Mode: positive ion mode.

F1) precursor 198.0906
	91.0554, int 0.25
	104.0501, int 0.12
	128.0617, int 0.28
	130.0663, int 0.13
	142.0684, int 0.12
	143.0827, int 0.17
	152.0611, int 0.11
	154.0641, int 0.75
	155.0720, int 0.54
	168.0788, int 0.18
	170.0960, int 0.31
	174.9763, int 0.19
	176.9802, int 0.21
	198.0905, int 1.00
The ion is C13H12NO+. Estimated probability 0.99. RT = 5.1 min.
Peak formulas, by exact mass: 198.0905 C13H12NO+ precursor; 170.0960 C12H12N+ loss of CO; 155.0720 C11H9N+•; 154.0641 C11H8N+ loss of C2H4O; 152.0611 C12H8+•; 128.0617 C10H8+•; 104.0501 C7H6N+ loss of C6H6O

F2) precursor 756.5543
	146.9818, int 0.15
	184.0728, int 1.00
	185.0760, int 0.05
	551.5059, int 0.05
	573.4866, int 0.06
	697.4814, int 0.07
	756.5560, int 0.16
Ion C42H79NO8P+, likely [M+H]+ of C42H78NO8P; structure open. Estimated probability 0.95. RT = 8.0 min.
Peak formulas, by exact mass: 756.5560 C42H79NO8P+ precursor; 697.4814 C39H70O8P+ loss of C3H9N; 573.4866 C37H65O4+ loss of C5H14NO4P

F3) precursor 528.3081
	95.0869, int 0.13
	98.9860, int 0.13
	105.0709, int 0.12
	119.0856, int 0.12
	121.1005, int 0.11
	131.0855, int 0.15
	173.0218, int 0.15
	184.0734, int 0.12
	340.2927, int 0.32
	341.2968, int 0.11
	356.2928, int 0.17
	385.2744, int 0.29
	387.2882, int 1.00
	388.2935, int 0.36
The ion is C27H47NO7P+. Class: Glycerophospholipids. Estimated probability 1.00. RT = 6.3 min.
Peak formulas, by exact mass: 387.2882 C25H39O3+ loss of C2H8NO4P; 385.2744 C25H37O3+ loss of C2H10NO4P; 356.2928 C24H38NO+ loss of C3H9O6P; 173.0218 C3H10O6P+; 131.0855 C10H11+; 121.1005 C9H13+; 119.0856 C9H11+

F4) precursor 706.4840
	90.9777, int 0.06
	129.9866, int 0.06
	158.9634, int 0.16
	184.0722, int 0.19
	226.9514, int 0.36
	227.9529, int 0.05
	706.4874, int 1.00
Level 3: PC O-32:7 | C40H68NO7P | [M+H]+. Sum composition; the individual chains are not resolved. RT = 11.8 min

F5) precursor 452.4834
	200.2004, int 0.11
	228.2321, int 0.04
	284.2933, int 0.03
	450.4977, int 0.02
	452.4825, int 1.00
Ion C30H62NO+, likely [M+H]+ of C30H61NO; structure open. Estimated probability 0.95. RT = 11.6 min.
Peak formulas, by exact mass: 452.4825 C30H62NO+ precursor; 284.2933 C18H38NO+ loss of C12H24; 228.2321 C14H30NO+; 200.2004 C12H26NO+
Candidates for C30H61NO [M+H]+, with the chance of each: N-octadecyldodecanamide, CCCCCCCCCCCCCCCCCCNC(=O)CCCCCCCCCCC (0.45); 2-decyl-3-methylnonadecanamide, CCCCCCCCCCCCCCCCC(C)C(CCCCCCCCCC)C(N)=O (0.04); N-hexadecyltetradecanamide, CCCCCCCCCCCCCCCCNC(=O)CCCCCCCCCCCCC (0.04); none of these (0.47)

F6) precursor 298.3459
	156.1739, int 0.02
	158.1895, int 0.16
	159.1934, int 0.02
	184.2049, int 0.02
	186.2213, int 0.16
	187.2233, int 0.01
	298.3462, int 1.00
The ion is C20H44N+. Estimated probability 1.00. RT = 6.7 min.
Peak formulas, by exact mass: 298.3462 C20H44N+ precursor; 186.2213 C12H28N+ loss of C8H16; 184.2049 C12H26N+ loss of C8H18; 158.1895 C10H24N+ loss of C10H20; 156.1739 C10H22N+ loss of C10H22

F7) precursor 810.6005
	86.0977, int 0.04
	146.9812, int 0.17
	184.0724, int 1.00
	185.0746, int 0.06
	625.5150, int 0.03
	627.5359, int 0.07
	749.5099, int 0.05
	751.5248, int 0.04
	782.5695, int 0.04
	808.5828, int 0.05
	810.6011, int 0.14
Ion C46H85NO8P+, likely [M+H]+ of C46H84NO8P; structure open. Class: Glycerophospholipids. Estimated probability 0.93. RT = 12.1 min.
Peak formulas, by exact mass: 810.6011 C46H85NO8P+ precursor; 627.5359 C41H71O4+ loss of C5H14NO4P

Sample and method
Sample origin: Mus musculus
Mass spectrometer: impact
Preparation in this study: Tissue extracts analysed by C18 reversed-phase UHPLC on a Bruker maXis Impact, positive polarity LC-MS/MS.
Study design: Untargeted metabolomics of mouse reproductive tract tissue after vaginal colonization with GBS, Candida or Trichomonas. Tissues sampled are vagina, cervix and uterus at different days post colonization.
Sample metadata: treatment: GBS colonization; material: uterus; method: C18 RP-UHPLC positive maXis Impact
Repository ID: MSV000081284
